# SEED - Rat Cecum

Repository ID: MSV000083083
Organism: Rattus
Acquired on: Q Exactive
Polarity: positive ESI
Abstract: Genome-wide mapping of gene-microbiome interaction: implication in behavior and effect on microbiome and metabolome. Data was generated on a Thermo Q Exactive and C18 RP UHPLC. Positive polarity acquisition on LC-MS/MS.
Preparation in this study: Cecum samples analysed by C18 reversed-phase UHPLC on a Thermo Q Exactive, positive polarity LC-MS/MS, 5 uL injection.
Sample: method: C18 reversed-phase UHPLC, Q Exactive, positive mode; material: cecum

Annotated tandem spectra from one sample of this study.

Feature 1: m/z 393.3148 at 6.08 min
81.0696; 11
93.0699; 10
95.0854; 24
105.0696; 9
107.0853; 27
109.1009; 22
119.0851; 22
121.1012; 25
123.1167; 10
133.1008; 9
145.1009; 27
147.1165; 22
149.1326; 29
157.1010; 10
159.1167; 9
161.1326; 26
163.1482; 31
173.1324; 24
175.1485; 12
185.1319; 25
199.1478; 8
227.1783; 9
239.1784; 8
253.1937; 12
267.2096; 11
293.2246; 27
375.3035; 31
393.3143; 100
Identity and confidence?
Composition C28H41O+; not identified further.
Peak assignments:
- 81.0696 = C6H9+
- 93.0699 = C7H9+
- 95.0854 = C7H11+
- 105.0696 = C8H9+
- 107.0853 = C8H11+
- 109.1009 = C8H13+
- 119.0851 = C9H11+
- 121.1012 = C9H13+
- 123.1167 = C9H15+
- 133.1008 = C10H13+
- 145.1009 = C11H13+
- 147.1165 = C11H15+
- 149.1326 = C11H17+
- 157.1010 = C12H13+
- 159.1167 = C12H15+
- 161.1326 = C12H17+
- 163.1482 = C12H19+
- 173.1324 = C13H17+
- 175.1485 = C13H19+
- 185.1319 = C14H17+
- 199.1478 = C15H19+
- 227.1783 = C17H23+
- 239.1784 = C18H23+
- 253.1937 = C19H25+
- 267.2096 = C20H27+
- 293.2246 = C22H29+
- 375.3035 = C28H39+
- 393.3143 = C28H41O+ (precursor)

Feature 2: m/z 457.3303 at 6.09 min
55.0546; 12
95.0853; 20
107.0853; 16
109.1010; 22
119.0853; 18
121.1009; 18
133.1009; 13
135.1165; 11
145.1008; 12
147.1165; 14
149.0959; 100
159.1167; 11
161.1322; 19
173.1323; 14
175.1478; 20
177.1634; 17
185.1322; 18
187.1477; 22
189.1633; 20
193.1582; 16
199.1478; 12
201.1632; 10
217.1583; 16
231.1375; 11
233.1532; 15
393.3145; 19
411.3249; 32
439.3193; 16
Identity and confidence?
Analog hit: Betulonic acid | C=C(C)C1CCC2(C(=O)O)CCC3(C)C(CCC4C5(C)CCC(=O)C(C)(C)C5CCC43C)C12 | [M+H]+ | delta +1.9793 | +O -CH2. Ion C29H45O4+, neutral C29H44O4. The link is tentative.
Peak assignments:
- 95.0853 = C7H11+
- 107.0853 = C8H11+
- 109.1010 = C8H13+
- 119.0853 = C9H11+
- 121.1009 = C9H13+
- 133.1009 = C10H13+
- 135.1165 = C10H15+
- 145.1008 = C11H13+
- 147.1165 = C11H15+
- 149.0959 = C10H13O+
- 159.1167 = C12H15+
- 161.1322 = C12H17+
- 173.1323 = C13H17+
- 175.1478 = C13H19+
- 177.1634 = C13H21+
- 185.1322 = C14H17+
- 187.1477 = C14H19+
- 189.1633 = C14H21+
- 193.1582 = C13H21O+
- 201.1632 = C15H21+
- 217.1583 = C15H21O+
- 233.1532 = C15H21O2+
- 393.3145 = C28H41O+
- 411.3249 = C28H43O2+
- 439.3193 = C29H43O3+

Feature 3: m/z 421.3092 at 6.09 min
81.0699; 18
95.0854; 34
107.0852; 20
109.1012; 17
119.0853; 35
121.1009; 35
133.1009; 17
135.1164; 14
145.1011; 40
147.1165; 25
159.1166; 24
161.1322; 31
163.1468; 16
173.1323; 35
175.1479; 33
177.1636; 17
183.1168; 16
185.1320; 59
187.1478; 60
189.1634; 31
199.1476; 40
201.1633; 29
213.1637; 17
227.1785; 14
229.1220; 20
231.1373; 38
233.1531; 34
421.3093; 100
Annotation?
Composition C29H41O2+; not identified further.
Peak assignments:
- 81.0699 = C6H9+
- 95.0854 = C7H11+
- 107.0852 = C8H11+
- 109.1012 = C8H13+
- 119.0853 = C9H11+
- 121.1009 = C9H13+
- 133.1009 = C10H13+
- 135.1164 = C10H15+
- 145.1011 = C11H13+
- 147.1165 = C11H15+
- 159.1166 = C12H15+
- 161.1322 = C12H17+
- 173.1323 = C13H17+
- 175.1479 = C13H19+
- 177.1636 = C13H21+
- 183.1168 = C14H15+
- 185.1320 = C14H17+
- 187.1478 = C14H19+
- 189.1634 = C14H21+
- 199.1476 = C15H19+
- 201.1633 = C15H21+
- 213.1637 = C16H21+
- 227.1785 = C17H23+
- 229.1220 = C15H17O2+
- 231.1373 = C15H19O2+
- 233.1531 = C15H21O2+
- 421.3093 = C29H41O2+ (precursor)

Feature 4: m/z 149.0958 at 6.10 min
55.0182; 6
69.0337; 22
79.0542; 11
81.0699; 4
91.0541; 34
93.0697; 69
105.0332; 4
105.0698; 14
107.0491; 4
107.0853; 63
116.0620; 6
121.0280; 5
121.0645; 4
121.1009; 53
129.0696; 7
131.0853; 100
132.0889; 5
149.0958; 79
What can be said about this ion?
Composition C10H13O+; not identified further.
Peak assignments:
- 55.0182 = C3H3O+
- 69.0337 = C4H5O+
- 79.0542 = C6H7+
- 91.0541 = C7H7+
- 93.0697 = C7H9+
- 105.0332 = C7H5O+
- 105.0698 = C8H9+
- 107.0853 = C8H11+
- 121.0645 = C8H9O+
- 121.1009 = C9H13+
- 131.0853 = C10H11+
- 149.0958 = C10H13O+ (precursor)

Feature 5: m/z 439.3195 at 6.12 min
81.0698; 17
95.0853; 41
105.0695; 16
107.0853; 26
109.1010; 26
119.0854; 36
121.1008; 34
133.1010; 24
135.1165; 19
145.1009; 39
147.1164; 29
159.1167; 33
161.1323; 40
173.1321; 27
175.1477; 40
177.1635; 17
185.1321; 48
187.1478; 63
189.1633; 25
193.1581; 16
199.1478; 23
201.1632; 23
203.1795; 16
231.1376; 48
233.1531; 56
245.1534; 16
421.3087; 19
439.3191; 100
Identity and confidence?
Level 3: related to the [M+H-H2O]+ ion of 3-Hydroxy-11-ursen-28,13-olide, CC1CCC23CCC4(C)C5(C)CCC6C(C)(C)C(O)CCC6(C)C5C=CC4(OC2=O)C3C1C, with +O -CH2 (+1.9793 Da). That gives C29H43O3+. The link is tentative. Co-elutes with 2, which gives this ion as a fragment: possibly formed in the source.
Peak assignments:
- 81.0698 = C6H9+
- 95.0853 = C7H11+
- 105.0695 = C8H9+
- 107.0853 = C8H11+
- 109.1010 = C8H13+
- 119.0854 = C9H11+
- 121.1008 = C9H13+
- 133.1010 = C10H13+
- 135.1165 = C10H15+
- 145.1009 = C11H13+
- 147.1164 = C11H15+
- 159.1167 = C12H15+
- 161.1323 = C12H17+
- 173.1321 = C13H17+
- 175.1477 = C13H19+
- 177.1635 = C13H21+
- 185.1321 = C14H17+
- 187.1478 = C14H19+
- 189.1633 = C14H21+
- 193.1581 = C13H21O+
- 199.1478 = C15H19+
- 201.1632 = C15H21+
- 203.1795 = C15H23+
- 231.1376 = C15H19O2+
- 439.3191 = C29H43O3+ (precursor)

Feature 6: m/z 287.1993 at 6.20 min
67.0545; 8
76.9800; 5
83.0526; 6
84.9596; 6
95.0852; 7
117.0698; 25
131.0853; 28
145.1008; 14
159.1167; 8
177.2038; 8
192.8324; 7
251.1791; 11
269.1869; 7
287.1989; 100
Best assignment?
Composition C19H27O2+; not identified further.
Peak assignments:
- 67.0545 = C5H7+
- 95.0852 = C7H11+
- 117.0698 = C9H9+
- 131.0853 = C10H11+
- 145.1008 = C11H13+
- 159.1167 = C12H15+
- 251.1791 = C19H23+
- 287.1989 = C19H27O2+ (precursor)

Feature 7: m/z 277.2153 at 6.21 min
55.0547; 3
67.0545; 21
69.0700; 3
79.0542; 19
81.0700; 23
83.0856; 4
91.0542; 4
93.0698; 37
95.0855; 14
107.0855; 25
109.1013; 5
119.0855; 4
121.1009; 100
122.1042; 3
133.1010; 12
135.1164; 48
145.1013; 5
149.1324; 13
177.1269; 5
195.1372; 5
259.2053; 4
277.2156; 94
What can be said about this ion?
Composition C18H29O2+; not identified further. Likely class: Fatty Acyls.
Peak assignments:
- 67.0545 = C5H7+
- 79.0542 = C6H7+
- 81.0700 = C6H9+
- 93.0698 = C7H9+
- 95.0855 = C7H11+
- 107.0855 = C8H11+
- 109.1013 = C8H13+
- 121.1009 = C9H13+
- 133.1010 = C10H13+
- 135.1164 = C10H15+
- 145.1013 = C11H13+
- 149.1324 = C11H17+
- 177.1269 = C12H17O+
- 195.1372 = C12H19O2+
- 259.2053 = C18H27O+
- 277.2156 = C18H29O2+ (precursor)

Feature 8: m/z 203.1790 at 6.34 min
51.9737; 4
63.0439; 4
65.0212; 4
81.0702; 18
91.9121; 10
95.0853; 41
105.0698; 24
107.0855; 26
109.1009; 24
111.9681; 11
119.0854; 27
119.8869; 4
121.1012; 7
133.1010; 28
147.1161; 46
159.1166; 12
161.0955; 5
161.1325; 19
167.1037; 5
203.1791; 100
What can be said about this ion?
Composition C15H23+; not identified further.
Peak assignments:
- 81.0702 = C6H9+
- 95.0853 = C7H11+
- 105.0698 = C8H9+
- 107.0855 = C8H11+
- 109.1009 = C8H13+
- 119.0854 = C9H11+
- 121.1012 = C9H13+
- 133.1010 = C10H13+
- 147.1161 = C11H15+
- 159.1166 = C12H15+
- 161.1325 = C12H17+
- 203.1791 = C15H23+ (precursor)

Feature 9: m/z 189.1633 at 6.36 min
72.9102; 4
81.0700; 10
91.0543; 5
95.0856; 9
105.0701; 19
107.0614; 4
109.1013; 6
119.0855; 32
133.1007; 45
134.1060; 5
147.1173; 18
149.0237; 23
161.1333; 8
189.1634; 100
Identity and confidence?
Composition C14H21+; not identified further.
Possible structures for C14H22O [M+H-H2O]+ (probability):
- C=C(C)C1CCC2(C)CCC(O)C=C2C1 9%
- CC1(O)CCC2C=CCC3C(C21)C3(C)C (in silico) 3%
- CC1=CC2(C=CC(C)O2)C(C(C)C)CC1 3%
- other 85%
Peak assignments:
- 81.0700 = C6H9+
- 91.0543 = C7H7+
- 95.0856 = C7H11+
- 105.0701 = C8H9+
- 109.1013 = C8H13+
- 119.0855 = C9H11+
- 133.1007 = C10H13+
- 147.1173 = C11H15+
- 189.1634 = C14H21+ (precursor)

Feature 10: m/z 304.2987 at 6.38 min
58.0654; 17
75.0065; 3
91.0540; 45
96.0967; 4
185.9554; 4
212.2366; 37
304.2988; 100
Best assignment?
Benzododecinium, CCCCCCCCCCCC[N+](C)(C)Cc1ccccc1 or a close isomer (C21H38N, [M]+). Likely class: Benzene and substituted derivatives.
Possible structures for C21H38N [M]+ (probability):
- Benzododecinium, CCCCCCCCCCCC[N+](C)(C)Cc1ccccc1 96%
- other 4%
Peak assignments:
- 58.0654 = C3H8N+
- 91.0540 = C7H7+
- 212.2366 = C14H30N+
- 304.2988 = C21H38N+ (precursor)

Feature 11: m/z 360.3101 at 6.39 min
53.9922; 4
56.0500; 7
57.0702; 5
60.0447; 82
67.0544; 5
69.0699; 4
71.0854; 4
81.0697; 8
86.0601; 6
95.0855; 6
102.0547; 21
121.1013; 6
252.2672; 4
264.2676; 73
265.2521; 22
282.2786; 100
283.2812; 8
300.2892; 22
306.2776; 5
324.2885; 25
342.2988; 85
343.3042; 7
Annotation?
[M+H]+ of Cer 20:0;O3, C20H41NO4; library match, given at the level the spectrum supports. (ceramide).
Peak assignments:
- 56.0500 = C3H6N+
- 57.0702 = C4H9+
- 60.0447 = C2H6NO+
- 67.0544 = C5H7+
- 69.0699 = C5H9+
- 71.0854 = C5H11+
- 81.0697 = C6H9+
- 86.0601 = C4H8NO+
- 95.0855 = C7H11+
- 102.0547 = C4H8NO2+
- 121.1013 = C9H13+
- 252.2672 = C17H34N+
- 264.2676 = C18H34N+
- 265.2521 = C18H33O+
- 282.2786 = C18H36NO+
- 300.2892 = C18H38NO2+
- 306.2776 = C20H36NO+
- 324.2885 = C20H38NO2+
- 342.2988 = C20H40NO3+

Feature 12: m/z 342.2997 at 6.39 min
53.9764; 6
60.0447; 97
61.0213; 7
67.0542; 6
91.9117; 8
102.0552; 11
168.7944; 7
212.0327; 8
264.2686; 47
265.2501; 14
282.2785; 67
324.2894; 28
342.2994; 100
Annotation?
Composition C20H40NO3+; not identified further.
Peak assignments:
- 60.0447 = C2H6NO+
- 67.0542 = C5H7+
- 102.0552 = C4H8NO2+
- 264.2686 = C18H34N+
- 282.2785 = C18H36NO+
- 324.2894 = C20H38NO2+
- 342.2994 = C20H40NO3+ (precursor)

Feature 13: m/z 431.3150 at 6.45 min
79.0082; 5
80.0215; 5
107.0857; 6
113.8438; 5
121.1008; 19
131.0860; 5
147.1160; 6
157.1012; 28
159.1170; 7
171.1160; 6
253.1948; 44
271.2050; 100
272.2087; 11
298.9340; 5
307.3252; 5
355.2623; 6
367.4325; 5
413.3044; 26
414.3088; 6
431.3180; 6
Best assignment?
Composition C27H43O4+; not identified further. Likely class: Steroids and steroid derivatives.
Peak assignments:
- 107.0857 = C8H11+
- 121.1008 = C9H13+
- 131.0860 = C10H11+
- 147.1160 = C11H15+
- 157.1012 = C12H13+
- 159.1170 = C12H15+
- 171.1160 = C13H15+
- 253.1948 = C19H25+
- 271.2050 = C19H27O+
- 355.2623 = C24H35O2+
- 413.3044 = C27H41O3+
- 431.3180 = C27H43O4+ (precursor)

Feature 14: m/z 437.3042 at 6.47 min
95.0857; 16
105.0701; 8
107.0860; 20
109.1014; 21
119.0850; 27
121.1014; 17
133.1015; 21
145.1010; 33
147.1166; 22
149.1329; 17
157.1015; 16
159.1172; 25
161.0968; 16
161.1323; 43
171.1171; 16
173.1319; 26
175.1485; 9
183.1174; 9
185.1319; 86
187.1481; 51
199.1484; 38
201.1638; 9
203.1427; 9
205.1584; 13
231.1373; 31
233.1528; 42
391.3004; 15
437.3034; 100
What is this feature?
Composition C29H41O3+; not identified further.
Peak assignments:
- 95.0857 = C7H11+
- 105.0701 = C8H9+
- 107.0860 = C8H11+
- 109.1014 = C8H13+
- 119.0850 = C9H11+
- 121.1014 = C9H13+
- 133.1015 = C10H13+
- 145.1010 = C11H13+
- 147.1166 = C11H15+
- 149.1329 = C11H17+
- 157.1015 = C12H13+
- 159.1172 = C12H15+
- 161.0968 = C11H13O+
- 161.1323 = C12H17+
- 171.1171 = C13H15+
- 173.1319 = C13H17+
- 175.1485 = C13H19+
- 183.1174 = C14H15+
- 185.1319 = C14H17+
- 187.1481 = C14H19+
- 199.1484 = C15H19+
- 201.1638 = C15H21+
- 203.1427 = C14H19O+
- 205.1584 = C14H21O+
- 231.1373 = C15H19O2+
- 233.1528 = C15H21O2+
- 391.3004 = C28H39O+
- 437.3034 = C29H41O3+ (precursor)

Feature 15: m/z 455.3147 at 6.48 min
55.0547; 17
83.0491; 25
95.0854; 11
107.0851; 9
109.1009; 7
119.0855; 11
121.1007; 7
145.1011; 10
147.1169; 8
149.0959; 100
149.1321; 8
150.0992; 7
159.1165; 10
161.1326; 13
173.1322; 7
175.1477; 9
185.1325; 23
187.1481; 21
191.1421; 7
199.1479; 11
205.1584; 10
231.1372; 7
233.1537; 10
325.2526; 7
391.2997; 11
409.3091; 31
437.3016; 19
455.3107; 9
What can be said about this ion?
Composition C29H43O4+; not identified further.
Peak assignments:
- 55.0547 = C4H7+
- 83.0491 = C5H7O+
- 95.0854 = C7H11+
- 107.0851 = C8H11+
- 109.1009 = C8H13+
- 119.0855 = C9H11+
- 121.1007 = C9H13+
- 145.1011 = C11H13+
- 147.1169 = C11H15+
- 149.0959 = C10H13O+
- 149.1321 = C11H17+
- 159.1165 = C12H15+
- 161.1326 = C12H17+
- 173.1322 = C13H17+
- 175.1477 = C13H19+
- 185.1325 = C14H17+
- 187.1481 = C14H19+
- 191.1421 = C13H19O+
- 199.1479 = C15H19+
- 205.1584 = C14H21O+
- 231.1372 = C15H19O2+
- 233.1537 = C15H21O2+
- 325.2526 = C23H33O+
- 391.2997 = C28H39O+
- 409.3091 = C28H41O2+
- 455.3107 = C29H43O4+ (precursor)

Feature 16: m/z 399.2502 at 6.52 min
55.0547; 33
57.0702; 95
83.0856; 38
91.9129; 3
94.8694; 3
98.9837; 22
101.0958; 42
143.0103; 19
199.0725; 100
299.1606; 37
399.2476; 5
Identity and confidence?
Best structure, with high confidence: Tri(butoxyethyl)phosphate, CCCCOCCOP(=O)(OCCOCCCC)OCCOCCCC (C18H39O7P, [M+H]+). Likely class: Organic phosphoric acids and derivatives.
Possible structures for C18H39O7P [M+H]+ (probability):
- Tri(butoxyethyl)phosphate, CCCCOCCOP(=O)(OCCOCCCC)OCCOCCCC 97%
- other 3%
Peak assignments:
- 55.0547 = C4H7+
- 57.0702 = C4H9+ (piece *CCCC)
- 83.0856 = C6H11+
- 98.9837 = H4O4P+
- 101.0958 = C6H13O+ (piece *CCOCCCC)
- 143.0103 = C2H8O5P+
- 199.0725 = C6H16O5P+
- 299.1606 = C12H28O6P+ (piece *OP(=O)(OCCOCCCC)OCCOCCCC)
- 399.2476 = C18H40O7P+ (precursor)

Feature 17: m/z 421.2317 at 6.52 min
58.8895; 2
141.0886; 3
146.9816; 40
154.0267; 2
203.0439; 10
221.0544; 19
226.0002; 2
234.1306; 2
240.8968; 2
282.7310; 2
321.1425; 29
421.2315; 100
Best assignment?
C18H39NaO7P+; most likely C18H39O7P as [M+Na]+. No structure assigned. Likely class: Organic phosphoric acids and derivatives.
Possible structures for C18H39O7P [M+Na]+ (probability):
- Tri(butoxyethyl)phosphate, CCCCOCCOP(=O)(OCCOCCCC)OCCOCCCC 17%
- other 83%
Peak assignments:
- 141.0886 = C6H14NaO2+
- 146.9816 = C2H5NaO4P+
- 203.0439 = C6H13NaO4P+
- 221.0544 = C6H15NaO5P+
- 321.1425 = C12H27NaO6P+
- 421.2315 = C18H39NaO7P+ (precursor)

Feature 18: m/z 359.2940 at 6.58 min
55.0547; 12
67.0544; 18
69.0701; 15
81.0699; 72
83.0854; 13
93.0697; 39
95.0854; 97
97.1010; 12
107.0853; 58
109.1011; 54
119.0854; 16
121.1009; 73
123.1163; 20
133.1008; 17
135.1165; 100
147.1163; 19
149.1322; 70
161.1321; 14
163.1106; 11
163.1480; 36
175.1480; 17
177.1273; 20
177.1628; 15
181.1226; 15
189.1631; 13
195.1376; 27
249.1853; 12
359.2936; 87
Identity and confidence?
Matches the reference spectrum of Lithocholic acid. Formula C24H40O3, ion [M+H-H2O]+, structure CC(CCC(=O)O)C1CCC2C3CCC4CC(O)CCC4(C)C3CCC12C. Belongs to Lipids and lipid-like molecules / Steroids and steroid derivatives.
Peak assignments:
- 55.0547 = C4H7+
- 67.0544 = C5H7+
- 69.0701 = C5H9+
- 81.0699 = C6H9+
- 83.0854 = C6H11+
- 93.0697 = C7H9+
- 95.0854 = C7H11+
- 97.1010 = C7H13+
- 107.0853 = C8H11+
- 109.1011 = C8H13+
- 119.0854 = C9H11+
- 121.1009 = C9H13+
- 123.1163 = C9H15+
- 133.1008 = C10H13+
- 135.1165 = C10H15+
- 147.1163 = C11H15+
- 149.1322 = C11H17+
- 161.1321 = C12H17+
- 163.1106 = C11H15O+
- 163.1480 = C12H19+
- 175.1480 = C13H19+
- 177.1273 = C12H17O+
- 177.1628 = C13H21+
- 181.1226 = C11H17O2+
- 189.1631 = C14H21+
- 195.1376 = C12H19O2+
- 249.1853 = C16H25O2+
- 359.2936 = C24H39O2+ (precursor)

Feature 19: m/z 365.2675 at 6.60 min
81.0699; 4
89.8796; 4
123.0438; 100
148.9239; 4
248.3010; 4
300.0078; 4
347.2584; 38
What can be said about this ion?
C22H37O4+; most likely C22H36O4 as [M+H]+. No structure assigned.
Peak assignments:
- 81.0699 = C6H9+
- 123.0438 = C7H7O2+
- 347.2584 = C22H35O3+

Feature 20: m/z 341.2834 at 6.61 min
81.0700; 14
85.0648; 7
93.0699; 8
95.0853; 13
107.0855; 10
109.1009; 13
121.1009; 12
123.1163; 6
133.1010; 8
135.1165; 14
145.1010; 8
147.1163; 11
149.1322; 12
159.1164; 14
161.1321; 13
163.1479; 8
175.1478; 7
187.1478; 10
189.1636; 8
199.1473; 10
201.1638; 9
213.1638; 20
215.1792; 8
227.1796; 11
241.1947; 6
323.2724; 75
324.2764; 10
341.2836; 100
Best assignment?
Composition C24H37O+; not identified further. Likely class: Steroids and steroid derivatives.
Peak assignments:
- 81.0700 = C6H9+
- 85.0648 = C5H9O+
- 93.0699 = C7H9+
- 95.0853 = C7H11+
- 107.0855 = C8H11+
- 109.1009 = C8H13+
- 121.1009 = C9H13+
- 123.1163 = C9H15+
- 133.1010 = C10H13+
- 135.1165 = C10H15+
- 145.1010 = C11H13+
- 147.1163 = C11H15+
- 149.1322 = C11H17+
- 159.1164 = C12H15+
- 161.1321 = C12H17+
- 163.1479 = C12H19+
- 175.1478 = C13H19+
- 187.1478 = C14H19+
- 189.1636 = C14H21+
- 199.1473 = C15H19+
- 201.1638 = C15H21+
- 213.1638 = C16H21+
- 215.1792 = C16H23+
- 227.1796 = C17H23+
- 241.1947 = C18H25+
- 323.2724 = C24H35+
- 341.2836 = C24H37O+ (precursor)
